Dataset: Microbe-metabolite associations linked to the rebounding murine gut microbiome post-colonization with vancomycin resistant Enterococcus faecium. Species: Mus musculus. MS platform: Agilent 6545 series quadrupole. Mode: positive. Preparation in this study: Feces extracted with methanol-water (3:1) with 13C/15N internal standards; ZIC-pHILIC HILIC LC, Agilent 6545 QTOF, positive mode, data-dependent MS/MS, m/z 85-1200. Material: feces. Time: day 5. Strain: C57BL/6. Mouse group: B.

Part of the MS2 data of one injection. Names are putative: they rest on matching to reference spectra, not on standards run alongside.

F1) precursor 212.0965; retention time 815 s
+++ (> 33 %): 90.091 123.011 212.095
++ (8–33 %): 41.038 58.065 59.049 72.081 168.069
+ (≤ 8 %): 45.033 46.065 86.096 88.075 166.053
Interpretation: The ion is C7H18NO4S+.
Annotated peaks: 212.095 C7H18NO4S+ precursor | 168.069 C5H14NO3S+ (C2H4O lost) | 123.011 C3H7O3S+ (C4H11NO lost) | 90.091 C4H12NO+ | 88.075 C4H10NO+ | 72.081 C4H10N+ | 59.049 C3H7O+ | 58.065 C3H8N+ | 46.065 C2H8N+ | 45.033 C2H5O+ | 41.038 C3H5+

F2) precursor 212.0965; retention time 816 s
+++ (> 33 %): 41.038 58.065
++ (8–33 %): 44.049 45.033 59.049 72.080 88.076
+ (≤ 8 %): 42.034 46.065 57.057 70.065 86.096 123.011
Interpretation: The ion is C7H18NO4S+.
Annotated peaks: 123.011 C3H7O3S+ (C4H11NO lost) | 88.076 C4H10NO+ | 72.080 C4H10N+ | 70.065 C4H8N+ | 59.049 C3H7O+ | 58.065 C3H8N+ | 46.065 C2H8N+ | 45.033 C2H5O+ | 44.049 C2H6N+ | 41.038 C3H5+

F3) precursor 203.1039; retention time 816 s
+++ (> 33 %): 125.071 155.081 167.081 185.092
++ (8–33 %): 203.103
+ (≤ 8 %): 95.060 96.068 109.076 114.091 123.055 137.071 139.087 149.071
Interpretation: C8H15N2O4+; most likely C8H14N2O4 as [M+H]+. No structure assigned.
Annotated peaks: 203.103 C8H15N2O4+ precursor | 185.092 C8H13N2O3+ (H2O lost) | 167.081 C8H11N2O2+ (2 H2O lost) | 155.081 C7H11N2O2+ (CH4O2 lost) | 125.071 C6H9N2O+ (C2H6O3 lost) | 109.076 C6H9N2+ (C2H6O4 lost)
Candidates for C8H14N2O4 [M+H]+, with the chance of each: 0.12 Cc1ncc(C(O)C(O)C(O)CO)[nH]1 (in silico) | 0.03 Cn1cnc(C(O)C(O)C(O)CO)c1 (in silico) | 0.85 something else

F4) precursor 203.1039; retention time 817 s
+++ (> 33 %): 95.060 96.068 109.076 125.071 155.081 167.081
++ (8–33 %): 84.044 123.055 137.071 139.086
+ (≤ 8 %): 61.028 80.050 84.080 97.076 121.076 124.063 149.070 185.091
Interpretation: C8H15N2O4+; most likely C8H14N2O4 as [M+H]+. No structure assigned.
Annotated peaks: 185.091 C8H13N2O3+ (H2O lost) | 167.081 C8H11N2O2+ (2 H2O lost) | 155.081 C7H11N2O2+ (CH4O2 lost) | 149.070 C8H9N2O+ (3 H2O lost) | 139.086 C7H11N2O+ (CH2O2 + H2O lost) | 137.071 C7H9N2O+ (CH6O3 lost) | 125.071 C6H9N2O+ (C2H6O3 lost) | 123.055 C6H7N2O+ (C2H8O3 lost) | 121.076 C7H9N2+ (CH6O4 lost) | 109.076 C6H9N2+ (C2H6O4 lost) | 97.076 C5H9N2+ | 95.060 C5H7N2+ | 84.080 C5H10N+ | 84.044 C4H6NO+ | 80.050 C5H6N+
Candidates for C8H14N2O4 [M+H]+, with the chance of each: 0.13 Cc1ncc(C(O)C(O)C(O)CO)[nH]1 (in silico) | 0.04 Cn1cnc(C(O)C(O)C(O)CO)c1 (in silico) | 0.83 something else

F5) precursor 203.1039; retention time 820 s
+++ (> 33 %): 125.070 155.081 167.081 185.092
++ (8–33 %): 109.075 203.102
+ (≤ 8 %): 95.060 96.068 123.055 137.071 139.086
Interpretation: C8H15N2O4+; most likely C8H14N2O4 as [M+H]+. No structure assigned.
Annotated peaks: 203.102 C8H15N2O4+ precursor | 185.092 C8H13N2O3+ (H2O lost) | 167.081 C8H11N2O2+ (2 H2O lost) | 155.081 C7H11N2O2+ (CH4O2 lost) | 139.086 C7H11N2O+ (CH2O2 + H2O lost) | 137.071 C7H9N2O+ (CH6O3 lost) | 125.070 C6H9N2O+ (C2H6O3 lost) | 123.055 C6H7N2O+ (C2H8O3 lost) | 109.075 C6H9N2+ (C2H6O4 lost)
Candidates for C8H14N2O4 [M+H]+, with the chance of each: 0.12 Cc1ncc(C(O)C(O)C(O)CO)[nH]1 (in silico) | 0.03 Cn1cnc(C(O)C(O)C(O)CO)c1 (in silico) | 0.85 something else

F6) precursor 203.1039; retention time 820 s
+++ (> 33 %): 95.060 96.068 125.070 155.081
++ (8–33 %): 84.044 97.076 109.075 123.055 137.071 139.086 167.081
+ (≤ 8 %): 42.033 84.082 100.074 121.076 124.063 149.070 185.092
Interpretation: C8H15N2O4+; most likely C8H14N2O4 as [M+H]+. No structure assigned.
Annotated peaks: 167.081 C8H11N2O2+ (2 H2O lost) | 155.081 C7H11N2O2+ (CH4O2 lost) | 149.070 C8H9N2O+ (3 H2O lost) | 139.086 C7H11N2O+ (CH2O2 + H2O lost) | 137.071 C7H9N2O+ (CH6O3 lost) | 125.070 C6H9N2O+ (C2H6O3 lost) | 123.055 C6H7N2O+ (C2H8O3 lost) | 121.076 C7H9N2+ (CH6O4 lost) | 109.075 C6H9N2+ (C2H6O4 lost) | 97.076 C5H9N2+ | 95.060 C5H7N2+ | 84.044 C4H6NO+
Candidates for C8H14N2O4 [M+H]+, with the chance of each: 0.13 Cc1ncc(C(O)C(O)C(O)CO)[nH]1 (in silico) | 0.04 Cn1cnc(C(O)C(O)C(O)CO)c1 (in silico) | 0.83 something else

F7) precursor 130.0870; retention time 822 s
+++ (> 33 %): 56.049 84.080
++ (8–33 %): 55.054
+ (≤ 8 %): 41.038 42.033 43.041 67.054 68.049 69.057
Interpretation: C6H12NO2+; most likely C6H11NO2 as [M+H]+. No structure assigned.
Annotated peaks: 84.080 C5H10N+ (CH2O2 lost) | 67.054 C5H7+ (CH5NO2 lost) | 56.049 C3H6N+ (C3H6O2 lost) | 55.054 C4H7+ (C2H5NO2 lost) | 42.033 C2H4N+ (C4H8O2 lost) | 41.038 C3H5+ (C3H7NO2 lost)
Candidates for C6H11NO2 [M+H]+, with the chance of each: 0.42 Pipecolic acid, O=C(O)C1CCCCN1 | 0.03 3-propylaziridine-2-carboxylic acid, CCCC1NC1C(=O)O | 0.55 something else

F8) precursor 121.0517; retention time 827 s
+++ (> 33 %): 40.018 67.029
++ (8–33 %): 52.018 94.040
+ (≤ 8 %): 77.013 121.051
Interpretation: [M+H]+ of Purine (C5H4N4); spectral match. n1cncc2nc[nH]c12.
Annotated peaks: 121.051 C5H5N4+ precursor | 94.040 C4H4N3+ (HCN lost) | 67.029 C3H3N2+ (C2H2N2 lost) | 52.018 C3H2N+ (C2H3N3 lost) | 40.018 C2H2N+ (C3H3N3 lost)

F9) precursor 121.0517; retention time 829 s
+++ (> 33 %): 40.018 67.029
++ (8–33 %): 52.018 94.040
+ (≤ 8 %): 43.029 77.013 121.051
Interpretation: Putatively Purine (C5H4N4, [M+H]+): c1ncc2nc[nH]c2n1 A positional isomer or stereoisomer could give the same spectrum.
Annotated peaks: 121.051 C5H5N4+ precursor | 94.040 C4H4N3+ (HCN lost) | 67.029 C3H3N2+ (C2H2N2 lost) | 52.018 C3H2N+ (C2H3N3 lost) | 40.018 C2H2N+ (C3H3N3 lost)

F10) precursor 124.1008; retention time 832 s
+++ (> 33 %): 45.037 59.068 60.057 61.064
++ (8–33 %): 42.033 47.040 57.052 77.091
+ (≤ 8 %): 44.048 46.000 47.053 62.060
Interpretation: No annotation.

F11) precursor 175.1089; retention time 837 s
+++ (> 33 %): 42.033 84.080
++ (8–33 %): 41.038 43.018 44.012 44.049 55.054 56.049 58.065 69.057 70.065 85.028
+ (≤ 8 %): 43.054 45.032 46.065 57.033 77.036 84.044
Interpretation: C7H15N2O3+; most likely C7H14N2O3 as [M+H]+. No structure assigned.
Annotated peaks: 85.028 C4H5O2+ (C3H10N2O lost) | 84.080 C5H10N+ (C2H5NO3 lost) | 84.044 C4H6NO+ (C3H9NO2 lost) | 70.065 C4H8N+ | 58.065 C3H8N+ | 57.033 C3H5O+ | 56.049 C3H6N+ | 55.054 C4H7+ | 46.065 C2H8N+ | 45.032 C2H5O+ | 44.049 C2H6N+ | 44.012 CH2NO+ | 43.018 C2H3O+ | 42.033 C2H4N+ | 41.038 C3H5+
Candidates for C7H14N2O3 [M+H]+, with the chance of each: 0.31 5-amino-2-(dimethylamino)-5-oxopentanoic acid, CN(C)C(CCC(N)=O)C(=O)O | 0.04 Theanine, CCNC(=O)CCC(N)C(=O)O | 0.65 something else

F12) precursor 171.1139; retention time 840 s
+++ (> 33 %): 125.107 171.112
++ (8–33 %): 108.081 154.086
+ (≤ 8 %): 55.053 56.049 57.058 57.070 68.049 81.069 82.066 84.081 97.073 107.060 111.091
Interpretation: C8H15N2O2+; most likely C8H14N2O2 as [M+H]+. No structure assigned.
Annotated peaks: 171.112 C8H15N2O2+ precursor | 154.086 C8H12NO2+ (NH3 lost) | 125.107 C7H13N2+ (CH2O2 lost) | 108.081 C7H10N+ (CH5NO2 lost) | 107.060 C6H7N2+ (C2H8O2 lost)

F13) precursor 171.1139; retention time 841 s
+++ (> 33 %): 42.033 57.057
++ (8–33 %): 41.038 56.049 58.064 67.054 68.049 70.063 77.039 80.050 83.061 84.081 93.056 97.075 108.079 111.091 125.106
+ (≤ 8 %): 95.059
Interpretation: The ion is C8H15N2O2+.
Annotated peaks: 125.106 C7H13N2+ (CH2O2 lost) | 111.091 C6H11N2+ (C2H4O2 lost) | 95.059 C5H7N2+ (C3H8O2 lost) | 93.056 C6H7N+• | 84.081 C5H10N+ (C3H5NO2 lost) | 83.061 C4H7N2+ (C4H8O2 lost) | 80.050 C5H6N+ (C3H9NO2 lost) | 77.039 C6H5+ (C2H10N2O2 lost) | 68.049 C4H6N+ | 67.054 C5H7+ | 58.064 C3H8N+ | 56.049 C3H6N+ | 42.033 C2H4N+ | 41.038 C3H5+

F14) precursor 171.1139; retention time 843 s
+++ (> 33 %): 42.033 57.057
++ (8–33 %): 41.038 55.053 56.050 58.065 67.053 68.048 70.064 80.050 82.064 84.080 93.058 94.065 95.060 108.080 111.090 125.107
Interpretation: C8H15N2O2+; most likely C8H14N2O2 as [M+H]+. No structure assigned.
Annotated peaks: 125.107 C7H13N2+ (CH2O2 lost) | 108.080 C7H10N+ (CH5NO2 lost) | 95.060 C5H7N2+ (C3H8O2 lost) | 94.065 C6H8N+ (C2H7NO2 lost) | 93.058 C6H7N+• | 84.080 C5H10N+ (C3H5NO2 lost) | 82.064 C5H8N+ (C3H7NO2 lost) | 80.050 C5H6N+ (C3H9NO2 lost) | 70.064 C4H8N+ | 67.053 C5H7+ | 58.065 C3H8N+ | 56.050 C3H6N+ | 55.053 C4H7+ | 42.033 C2H4N+ | 41.038 C3H5+

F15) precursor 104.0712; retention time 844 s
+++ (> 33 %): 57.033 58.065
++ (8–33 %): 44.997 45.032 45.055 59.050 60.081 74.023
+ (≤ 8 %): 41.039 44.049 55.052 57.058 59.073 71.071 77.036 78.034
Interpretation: C4H10NO2+; most likely C4H9NO2 as [M+H]+. No structure assigned.
Annotated peaks: 74.023 C2H4NO2+ (C2H6 lost) | 60.081 C3H10N+ (CO2 lost) | 59.050 C3H7O+ (CH3NO lost) | 58.065 C3H8N+ (CH2O2 lost) | 57.033 C3H5O+ (CH5NO lost) | 44.997 CHO2+ (C3H9N lost) | 44.049 C2H6N+ (C2H4O2 lost) | 41.039 C3H5+ (CH5NO2 lost)
Candidates, with the chance of each: 0.10 3-aminoisobutanoic acid, CC(CN)C(=O)O as [M+H]+ | 0.06 carboxy(trimethyl)azanium, C[N+](C)(C)C(=O)O as [M]+ | 0.04 gamma-Aminobutyric acid, NCCCC(=O)O as [M+H]+ | 0.80 something else

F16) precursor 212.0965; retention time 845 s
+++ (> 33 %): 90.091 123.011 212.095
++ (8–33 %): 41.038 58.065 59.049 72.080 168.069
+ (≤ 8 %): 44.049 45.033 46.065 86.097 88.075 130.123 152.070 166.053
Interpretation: The ion is C7H18NO4S+.
Annotated peaks: 212.095 C7H18NO4S+ precursor | 168.069 C5H14NO3S+ (C2H4O lost) | 123.011 C3H7O3S+ (C4H11NO lost) | 90.091 C4H12NO+ | 88.075 C4H10NO+ | 72.080 C4H10N+ | 59.049 C3H7O+ | 58.065 C3H8N+ | 46.065 C2H8N+ | 45.033 C2H5O+ | 41.038 C3H5+

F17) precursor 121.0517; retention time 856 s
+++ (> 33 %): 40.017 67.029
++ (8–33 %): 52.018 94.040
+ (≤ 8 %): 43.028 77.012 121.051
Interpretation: Putatively Purine (C5H4N4, [M+H]+): c1ncc2nc[nH]c2n1 No standard was run, so an isomer is possible.
Annotated peaks: 121.051 C5H5N4+ precursor | 94.040 C4H4N3+ (HCN lost) | 67.029 C3H3N2+ (C2H2N2 lost) | 52.018 C3H2N+ (C2H3N3 lost) | 40.017 C2H2N+ (C3H3N3 lost)

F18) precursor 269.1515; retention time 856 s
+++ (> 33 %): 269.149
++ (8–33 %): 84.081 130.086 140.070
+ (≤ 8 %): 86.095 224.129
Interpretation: C13H21N2O4+; most likely C13H20N2O4 as [M+H]+. No structure assigned. Likely class: Carboxylic acids and derivatives.
Annotated peaks: 269.149 C13H21N2O4+ precursor | 140.070 C7H10NO2+ | 130.086 C6H12NO2+ | 84.081 C5H10N+

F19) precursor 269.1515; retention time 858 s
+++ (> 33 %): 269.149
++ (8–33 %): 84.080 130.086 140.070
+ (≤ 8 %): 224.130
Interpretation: C13H21N2O4+; most likely C13H20N2O4 as [M+H]+. No structure assigned.
Annotated peaks: 269.149 C13H21N2O4+ precursor | 140.070 C7H10NO2+ | 130.086 C6H12NO2+ | 84.080 C5H10N+

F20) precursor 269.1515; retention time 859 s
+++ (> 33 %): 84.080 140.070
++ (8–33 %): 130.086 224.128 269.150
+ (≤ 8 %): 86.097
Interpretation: C13H21N2O4+; most likely C13H20N2O4 as [M+H]+. No structure assigned.
Annotated peaks: 269.150 C13H21N2O4+ precursor | 224.128 C12H18NO3+ (CH3NO lost) | 140.070 C7H10NO2+ | 130.086 C6H12NO2+ | 84.080 C5H10N+

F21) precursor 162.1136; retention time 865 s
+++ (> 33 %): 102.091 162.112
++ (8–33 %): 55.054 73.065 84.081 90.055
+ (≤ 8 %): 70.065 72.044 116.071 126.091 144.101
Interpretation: The ion is C7H16NO3+.
Annotated peaks: 162.112 C7H16NO3+ precursor | 144.101 C7H14NO2+ (H2O lost) | 126.091 C7H12NO+ (2 H2O lost) | 116.071 C5H10NO2+ (C2H6O lost) | 102.091 C5H12NO+ (C2H4O2 lost) | 90.055 C3H8NO2+ (C4H8O lost) | 84.081 C5H10N+ (C2H6O3 lost) | 73.065 C4H9O+ (C3H7NO2 lost) | 72.044 C3H6NO+ (C4H10O2 lost) | 55.054 C4H7+

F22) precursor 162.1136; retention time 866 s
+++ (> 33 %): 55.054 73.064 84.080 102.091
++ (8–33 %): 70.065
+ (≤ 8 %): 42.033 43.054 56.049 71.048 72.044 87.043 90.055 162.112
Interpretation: The ion is C7H16NO3+.
Annotated peaks: 162.112 C7H16NO3+ precursor | 102.091 C5H12NO+ (C2H4O2 lost) | 90.055 C3H8NO2+ (C4H8O lost) | 84.080 C5H10N+ (C2H6O3 lost) | 73.064 C4H9O+ (C3H7NO2 lost) | 72.044 C3H6NO+ (C4H10O2 lost) | 71.048 C4H7O+ (C3H9NO2 lost) | 70.065 C4H8N+ (C3H8O3 lost) | 55.054 C4H7+ | 43.054 C3H7+ | 42.033 C2H4N+

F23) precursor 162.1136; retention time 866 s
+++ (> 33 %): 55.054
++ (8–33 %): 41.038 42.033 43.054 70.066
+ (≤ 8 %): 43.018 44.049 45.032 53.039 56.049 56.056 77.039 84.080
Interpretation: The ion is C7H16NO3+.
Annotated peaks: 84.080 C5H10N+ (C2H6O3 lost) | 70.066 C4H8N+ (C3H8O3 lost) | 56.049 C3H6N+ | 55.054 C4H7+ | 44.049 C2H6N+ | 43.054 C3H7+ | 42.033 C2H4N+ | 41.038 C3H5+

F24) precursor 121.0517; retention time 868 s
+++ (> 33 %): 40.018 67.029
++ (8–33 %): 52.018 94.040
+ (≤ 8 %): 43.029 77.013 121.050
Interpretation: Purine, C5H4N4, [M+H]+, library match (level 2). SMILES c1ncc2nc[nH]c2n1 Isomers are not excluded.
Annotated peaks: 121.050 C5H5N4+ precursor | 94.040 C4H4N3+ (HCN lost) | 67.029 C3H3N2+ (C2H2N2 lost) | 52.018 C3H2N+ (C2H3N3 lost) | 40.018 C2H2N+ (C3H3N3 lost)

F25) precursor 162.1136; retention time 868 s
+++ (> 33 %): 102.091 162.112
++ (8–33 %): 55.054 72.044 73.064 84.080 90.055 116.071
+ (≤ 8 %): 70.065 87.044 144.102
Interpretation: The ion is C7H16NO3+.
Annotated peaks: 162.112 C7H16NO3+ precursor | 144.102 C7H14NO2+ (H2O lost) | 116.071 C5H10NO2+ (C2H6O lost) | 102.091 C5H12NO+ (C2H4O2 lost) | 90.055 C3H8NO2+ (C4H8O lost) | 84.080 C5H10N+ (C2H6O3 lost) | 73.064 C4H9O+ (C3H7NO2 lost) | 72.044 C3H6NO+ (C4H10O2 lost) | 55.054 C4H7+

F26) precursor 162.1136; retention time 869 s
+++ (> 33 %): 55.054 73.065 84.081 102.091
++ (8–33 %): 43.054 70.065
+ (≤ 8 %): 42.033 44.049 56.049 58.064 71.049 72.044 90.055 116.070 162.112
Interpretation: The ion is C7H16NO3+.
Annotated peaks: 162.112 C7H16NO3+ precursor | 102.091 C5H12NO+ (C2H4O2 lost) | 90.055 C3H8NO2+ (C4H8O lost) | 84.081 C5H10N+ (C2H6O3 lost) | 73.065 C4H9O+ (C3H7NO2 lost) | 72.044 C3H6NO+ (C4H10O2 lost) | 71.049 C4H7O+ (C3H9NO2 lost) | 70.065 C4H8N+ (C3H8O3 lost) | 56.049 C3H6N+ | 55.054 C4H7+ | 43.054 C3H7+ | 42.033 C2H4N+

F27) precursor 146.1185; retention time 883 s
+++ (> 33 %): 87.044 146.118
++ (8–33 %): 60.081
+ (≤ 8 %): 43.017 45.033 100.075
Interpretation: The ion is C7H16NO2+.
Annotated peaks: 146.118 C7H16NO2+ precursor | 100.075 C5H10NO+ (C2H6O lost) | 87.044 C4H7O2+ (C3H9N lost) | 60.081 C3H10N+ (C4H6O2 lost) | 43.017 C2H3O+

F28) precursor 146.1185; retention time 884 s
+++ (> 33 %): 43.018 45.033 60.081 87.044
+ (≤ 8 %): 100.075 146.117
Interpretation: C7H16NO2, seen as [M]+. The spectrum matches Deoxycarnitine, C[N+](C)(C)CCCC(=O)O (MSI level 2). Isomers are not excluded.
Annotated peaks: 146.117 C7H16NO2+ precursor | 87.044 C4H7O2+ (piece *CCCC(=O)O) | 60.081 C3H10N+ protonated trimethylamine | 45.033 C2H5O+ | 43.018 C2H3O+

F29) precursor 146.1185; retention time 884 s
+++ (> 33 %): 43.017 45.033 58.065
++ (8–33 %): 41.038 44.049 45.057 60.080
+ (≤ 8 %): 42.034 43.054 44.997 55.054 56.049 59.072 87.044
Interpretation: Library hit: Deoxycarnitine; C7H15NO2; [M+H]+; C[N+](C)(C)CCCC(=O)[O-].
Annotated peaks: 60.080 C3H10N+ protonated trimethylamine | 58.065 C3H8N+ dimethyliminium | 56.049 C3H6N+ (C4H10O2 lost) | 45.033 C2H5O+ | 44.997 CHO2+ | 44.049 C2H6N+ | 43.054 C3H7+ | 43.017 C2H3O+ | 41.038 C3H5+
